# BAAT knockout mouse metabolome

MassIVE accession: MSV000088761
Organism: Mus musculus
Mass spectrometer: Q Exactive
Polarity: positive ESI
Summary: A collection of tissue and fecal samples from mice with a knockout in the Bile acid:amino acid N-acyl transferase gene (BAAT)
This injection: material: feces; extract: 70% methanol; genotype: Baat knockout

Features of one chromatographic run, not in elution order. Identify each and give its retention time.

Spectrum(SpectrumId=1, Charge="1+", PrecursorMz=454.3887, mz=[55.054, 57.034, 57.070, 60.081, 67.054, 69.070, 71.086, 81.070, 83.085, 85.028, 85.101, 95.086, 97.101, 104.107, 144.102, 313.273, 395.316, 454.388], intensity=[2, 5, 6, 11, 2, 4, 4, 2, 3, 100, 2, 3, 2, 4, 3, 13, 2, 45], ion=["", "C3H5O+", "C4H9+", "C3H10N+", "", "", "", "", "", "C4H5O2+", "", "", "", "", "", "C19H37O3+", "", "C27H52NO4+ (precursor)"])
Call: Level 3: CAR 20:1 | C27H51NO4 | [M+H]+. Retention time: 446 s.

Spectrum(SpectrumId=2, Charge="1+", PrecursorMz=440.3727, mz=[55.054, 57.034, 57.070, 60.081, 62.060, 69.070, 71.086, 81.070, 83.085, 85.028, 87.044, 95.086, 97.101, 279.267, 297.278, 299.258, 381.299, 440.373], intensity=[5, 5, 5, 5, 4, 4, 3, 3, 4, 100, 9, 4, 3, 3, 4, 19, 15, 47], ion=["C4H7+", "C3H5O+", "C4H9+", "C3H10N+", "", "C5H9+", "", "", "", "C4H5O2+", "C4H7O2+", "C7H11+", "", "", "", "C18H35O3+", "C23H41O4+ (C3H9N lost)", "C26H50NO4+ (precursor)"])
Call: Lipid: CAR 19:1 (C26H49NO4, [M+H]+). The chain is known only by its carbons and double bonds. Retention time: 445 s.

Spectrum(SpectrumId=3, Charge="1+", PrecursorMz=474.3575, mz=[55.054, 60.081, 67.054, 69.070, 79.054, 81.070, 85.028, 93.070, 95.085, 105.070, 107.085, 109.101, 119.086, 121.101, 133.101, 144.102, 159.117, 474.357], intensity=[5, 20, 19, 8, 15, 23, 72, 12, 15, 7, 8, 4, 5, 7, 5, 7, 3, 100], ion=["C4H7+", "C3H10N+", "C5H7+", "C5H9+", "C6H7+", "C6H9+", "C4H5O2+", "C7H9+", "C7H11+", "C8H9+", "C8H11+", "C8H13+", "C9H11+", "C9H13+", "C10H13+", "C7H14NO2+", "C12H15+", "C29H48NO4+ (precursor)"])
Call: Ion formula C29H48NO4+; adduct and structure open. Retention time: 417 s.

Spectrum(SpectrumId=4, Charge="1+", PrecursorMz=298.3102, mz=[55.054, 57.034, 57.070, 67.054, 69.070, 70.065, 71.049, 71.085, 81.070, 83.085, 84.081, 85.065, 95.085, 97.101, 109.101, 280.235, 280.300, 298.310], intensity=[9, 2, 8, 6, 7, 7, 3, 3, 10, 4, 4, 2, 8, 3, 4, 2, 14, 100], ion=["C4H7+", "C3H5O+", "C4H9+", "C5H7+", "C5H9+", "C4H8N+", "C4H7O+", "C5H11+", "C6H9+", "C6H11+", "C5H10N+", "C5H9O+", "C7H11+", "C7H13+", "C8H13+", "", "C19H38N+ (H2O lost)", "C19H40NO+ (precursor)"])
Call: Likely formula C19H39NO ([M+H]+, ion C19H40NO+). Retention time: 428 s.

Spectrum(SpectrumId=5, Charge="1+", PrecursorMz=484.4359, mz=[55.018, 57.034, 57.070, 60.081, 71.085, 81.070, 85.028, 86.097, 87.055, 104.107, 143.173, 144.102, 225.112, 264.161, 349.815, 351.884, 425.362, 484.436], intensity=[4, 2, 4, 13, 3, 5, 100, 2, 1, 8, 1, 2, 3, 2, 2, 1, 4, 58], ion=["C3H3O+", "", "", "C3H10N+", "", "C6H9+", "C4H5O2+", "", "", "C5H14NO+", "", "", "", "", "", "", "", "C29H58NO4+ (precursor)"])
Call: [M+H]+ of CAR 22:0, C29H57NO4 (rule-based lipid annotation). Retention time: 478 s.

Spectrum(SpectrumId=6, Charge="1+", PrecursorMz=379.3354, mz=[55.054, 57.070, 69.070, 81.070, 83.086, 93.070, 95.086, 105.070, 107.085, 109.101, 121.101, 125.132, 131.085, 145.101, 147.117, 159.117, 199.149, 379.333], intensity=[10, 19, 100, 12, 24, 7, 11, 9, 8, 7, 11, 13, 6, 13, 6, 17, 6, 15], ion=["C4H7+", "C4H9+", "C5H9+", "C6H9+", "C6H11+", "C7H9+", "C7H11+", "C8H9+", "C8H11+", "C8H13+", "C9H13+", "C9H17+", "C10H11+", "C11H13+", "C11H15+", "C12H15+", "", "C28H43+ (precursor)"])
Call: Ion formula C28H43+; adduct and structure open. Retention time: 473 s.
Structure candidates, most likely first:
26% Ergosterol, CC(C)C(C)C=CC(C)C1CCC2C3=CC=C4CC(O)CCC4(C)C3CCC21C as [M+H-H2O]+
8% CC(C)C(C)C=CC(C)C1CCC2C3C(O)C=C4CC(O)CCC4(C)C3CCC12C as [M+H-2H2O]+
4% CC1=C(C=CC2=CCCC3(C)C2CCC3C(C)C=CC(C)C(C)C)CC(O)CC1 as [M+H-H2O]+
3% ergosta-7,22-diene-3beta,6beta-diol, CC(C)C(C)C=CC(C)C1CCC2C3=CC(O)C4CC(O)CCC4(C)C3CCC21C as [M+H-2H2O]+
59% other

Spectrum(SpectrumId=7, Charge="1+", PrecursorMz=252.2679, mz=[53.039, 56.050, 57.070, 67.054, 69.070, 79.054, 81.070, 83.085, 93.069, 95.085, 167.933, 193.086, 252.268], intensity=[5, 61, 5, 22, 7, 5, 14, 5, 6, 12, 5, 10, 100], ion=["C4H5+", "C3H6N+", "C4H9+", "C5H7+", "C5H9+", "C6H7+", "C6H9+", "C6H11+", "C7H9+", "C7H11+", "", "", "C17H34N+ (precursor)"])
Call: Ion formula C17H34N+; adduct and structure open. Retention time: 397 s.

Spectrum(SpectrumId=8, Charge="1+", PrecursorMz=474.4307, mz=[55.054, 57.070, 70.065, 71.086, 85.101, 107.049, 121.064, 123.044, 135.081, 137.059, 149.060, 151.075, 159.080, 163.075, 177.091, 456.418, 457.404, 474.430], intensity=[5, 12, 20, 7, 4, 3, 6, 5, 5, 6, 24, 5, 8, 33, 33, 6, 14, 100], ion=["C4H7+", "C4H9+", "C4H8N+", "C5H11+", "C6H13+", "C7H7O+", "C8H9O+", "C7H7O2+", "C9H11O+", "C8H9O2+", "C9H9O2+", "C9H11O2+", "C11H11O+", "C10H11O2+", "C11H13O2+", "", "C31H53O2+ (NH3 lost)", "C31H56NO2+ (precursor)"])
Call: Ion formula probably C31H56NO2+. Retention time: 480 s.

Spectrum(SpectrumId=9, Charge="1+", PrecursorMz=456.4060, mz=[57.034, 57.070, 60.081, 71.086, 85.028, 144.102, 397.329, 456.404], intensity=[2, 3, 11, 3, 100, 2, 3, 51], ion=["", "", "C3H10N+", "", "C4H5O2+", "", "", "C27H54NO4+ (precursor)"])
Call: CAR 20:0, C27H53NO4, [M+H]+; acylcarnitine by its class-specific fragments. The spectrum gives chain length, not branching or attachment site. Retention time: 462 s.

Spectrum(SpectrumId=10, Charge="1+", PrecursorMz=327.3364, mz=[55.054, 57.070, 67.054, 69.070, 71.086, 72.081, 81.070, 83.085, 85.101, 93.070, 95.085, 109.101, 256.261, 263.891, 286.273, 292.254, 310.310, 327.337], intensity=[5, 17, 5, 4, 12, 100, 7, 5, 7, 4, 6, 4, 3, 4, 3, 2, 68, 91], ion=["C4H7+", "C4H9+", "C5H7+", "C5H9+", "C5H11+", "C4H10N+", "C6H9+", "C6H11+", "C6H13+", "", "C7H11+", "C8H13+", "", "", "", "", "C20H40NO+ (NH3 lost)", "C20H43N2O+ (precursor)"])
Call: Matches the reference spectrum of palmitoylputrescine. Formula C20H42N2O, ion [M+H]+, structure CCCCCCCCCCCCCCCC(=O)NCCCCN. The spectrum does not place double bonds or branches. Retention time: 409 s.

Spectrum(SpectrumId=11, Charge="1+", PrecursorMz=412.3413, mz=[55.054, 57.034, 57.070, 59.049, 60.081, 62.060, 69.070, 81.070, 83.086, 85.028, 87.044, 97.101, 144.102, 251.236, 269.247, 353.268, 412.341], intensity=[3, 3, 2, 2, 6, 1, 4, 2, 3, 100, 8, 3, 2, 5, 5, 14, 47], ion=["", "", "", "", "C3H10N+", "", "", "", "", "C4H5O2+", "C4H7O2+", "", "", "C17H31O+", "C17H33O2+", "C21H37O4+ (C3H9N lost)", "C24H46NO4+ (precursor)"])
Call: Lipid: CAR 17:1 (C24H45NO4, [M+H]+). Retention time: 424 s.

Spectrum(SpectrumId=12, Charge="1+", PrecursorMz=462.4306, mz=[55.055, 57.070, 69.070, 81.070, 91.066, 109.065, 110.897, 137.060, 165.091, 349.208, 417.372, 444.359, 462.429], intensity=[3, 3, 3, 3, 3, 4, 2, 100, 7, 3, 39, 3, 11], ion=["", "", "", "", "", "", "", "C8H9O2+", "C10H13O2+", "", "C28H49O2+ (C2H7N lost)", "", "C30H56NO2+ (precursor)"])
Call: Ion formula probably C30H56NO2+. Retention time: 480 s.

Spectrum(SpectrumId=13, Charge="1+", PrecursorMz=442.3885, mz=[57.034, 57.070, 60.081, 71.086, 72.081, 84.081, 85.028, 85.101, 91.060, 144.102, 176.002, 311.832, 358.872, 383.315, 442.389], intensity=[2, 7, 10, 3, 2, 2, 100, 2, 3, 2, 2, 2, 2, 5, 47], ion=["", "C4H9+", "C3H10N+", "", "", "", "C4H5O2+", "", "", "", "", "", "", "C23H43O4+ (C3H9N lost)", "C26H52NO4+ (precursor)"])
Call: Fragments are those of a acylcarnitine. Mass fits CAR 19:0, C26H51NO4, as [M+H]+. Retention time: 448 s.

Spectrum(SpectrumId=14, Charge="1+", PrecursorMz=314.3051, mz=[55.054, 56.050, 57.070, 60.045, 67.054, 69.070, 70.065, 71.086, 81.070, 83.085, 85.101, 86.060, 95.086, 109.101, 268.299, 284.295, 296.294, 314.305], intensity=[6, 13, 11, 12, 5, 7, 3, 6, 6, 5, 3, 4, 7, 3, 8, 23, 17, 100], ion=["C4H7+", "C3H6N+", "C4H9+", "C2H6NO+", "C5H7+", "C5H9+", "C4H8N+", "C5H11+", "C6H9+", "C6H11+", "C6H13+", "C4H8NO+", "C7H11+", "C8H13+", "", "", "C19H38NO+ (H2O lost)", "C19H40NO2+ (precursor)"])
Call: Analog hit: SPB 17:1;O2 | [M+H]+ | delta +28.0313 | +C2H4. That gives C19H39NO2 ([M+H]+). The link is tentative. Retention time: 417 s.

Spectrum(SpectrumId=15, Charge="1+", PrecursorMz=344.3150, mz=[56.050, 57.070, 60.045, 60.081, 67.054, 71.085, 81.070, 82.065, 85.028, 94.065, 95.085, 109.101, 144.102, 183.175, 278.283, 285.205, 306.280, 308.295], intensity=[2, 3, 75, 10, 10, 3, 4, 2, 100, 2, 3, 2, 2, 2, 3, 7, 3, 18], ion=["", "", "C2H6NO+", "C3H10N+", "C5H7+", "", "", "", "C4H5O2+", "", "", "", "", "", "", "", "", "C20H38NO+ (2 H2O lost)"])
Call: Likely formula C20H41NO3 ([M+H]+, ion C20H42NO3+). Retention time: 394 s.

Spectrum(SpectrumId=16, Charge="1+", PrecursorMz=446.3988, mz=[57.070, 67.054, 69.070, 70.065, 71.086, 85.101, 95.049, 123.044, 137.060, 149.059, 151.075, 159.081, 163.075, 177.091, 197.080, 198.084, 429.372, 446.398], intensity=[16, 4, 5, 6, 7, 4, 4, 7, 21, 6, 10, 5, 11, 25, 7, 6, 21, 100], ion=["C4H9+", "C5H7+", "C5H9+", "C4H8N+", "C5H11+", "C6H13+", "C6H7O+", "C7H7O2+", "C8H9O2+", "C9H9O2+", "C9H11O2+", "C11H11O+", "C10H11O2+", "C11H13O2+", "", "", "C29H49O2+ (NH3 lost)", "C29H52NO2+ (precursor)"])
Call: Ion formula C29H52NO2+; adduct and structure open. Retention time: 467 s.

Spectrum(SpectrumId=17, Charge="1+", PrecursorMz=619.4803, mz=[60.081, 71.073, 86.096, 98.984, 104.107, 125.000, 184.073], intensity=[7, 2, 30, 2, 4, 19, 100], ion=["C3H10N+", "", "C5H12N+", "", "", "C2H6O4P+", "C5H15NO4P+"])
Call: Level 3: SM 28:1;O2 | C33H67N2O6P | [M+H]+. Sum composition; the individual chains are not resolved. Retention time: 524 s.

Spectrum(SpectrumId=18, Charge="1+", PrecursorMz=414.2953, mz=[57.070, 60.081, 67.054, 81.070, 84.044, 85.028, 86.032, 87.055, 101.071, 102.055, 104.107, 119.086, 130.050, 147.076, 170.044, 187.071, 204.097, 268.226], intensity=[12, 5, 5, 8, 69, 59, 6, 5, 16, 8, 6, 14, 100, 96, 13, 6, 5, 7], ion=["C4H9+", "C3H10N+", "C5H7+", "C6H9+", "C4H6NO+", "C4H5O2+", "", "C3H7N2O+", "C4H9N2O+", "C4H8NO2+", "C5H14NO+", "C9H11+", "C5H8NO3+", "C5H11N2O3+", "C7H8NO4+", "C7H11N2O4+", "C7H14N3O4+", "C16H30NO2+"])
Call: Likely formula C21H39N3O5 ([M+H]+, ion C21H40N3O5+). Class: Carboxylic acids and derivatives. Retention time: 424 s.
Structure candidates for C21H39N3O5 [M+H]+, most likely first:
9% CCCCCCCCCCCCCC(=O)NC(CCC(N)=O)C(=O)NCC(=O)O (in silico)
8% CCCCCCCCCCCCCC(=O)NCC(=O)NC(CCC(N)=O)C(=O)O (in silico)
83% other
